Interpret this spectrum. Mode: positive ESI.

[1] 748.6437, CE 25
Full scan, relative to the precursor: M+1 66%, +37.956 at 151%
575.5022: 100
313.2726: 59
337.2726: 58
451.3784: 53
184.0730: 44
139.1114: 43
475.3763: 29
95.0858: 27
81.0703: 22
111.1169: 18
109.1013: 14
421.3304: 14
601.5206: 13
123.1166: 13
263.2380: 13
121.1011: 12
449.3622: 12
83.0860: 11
Level 3: TG 43:3 | C46H82O6 | [M+NH4]+. Observed at 14.2 min.
Peak formulas, by exact mass: m/z 601.5206 C39H69O4+; m/z 575.5022 C37H67O4+; m/z 451.3784 C28H51O4+; m/z 449.3622 C28H49O4+; m/z 421.3304 C26H45O4+; m/z 263.2380 C18H31O+; m/z 139.1114 C9H15O+; m/z 123.1166 C9H15+; m/z 121.1011 C9H13+; m/z 111.1169 C8H15+; m/z 109.1013 C8H13+; m/z 95.0858 C7H11+; m/z 83.0860 C6H11+; m/z 81.0703 C6H9+

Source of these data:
Mass spectrometer: Thermo Q Exactive Plus Orbitrap
Study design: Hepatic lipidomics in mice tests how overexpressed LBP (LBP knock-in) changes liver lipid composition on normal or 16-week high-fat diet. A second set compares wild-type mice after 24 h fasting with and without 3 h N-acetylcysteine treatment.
Method: positive mode, reversed phase C18
Run type: pooled QC
This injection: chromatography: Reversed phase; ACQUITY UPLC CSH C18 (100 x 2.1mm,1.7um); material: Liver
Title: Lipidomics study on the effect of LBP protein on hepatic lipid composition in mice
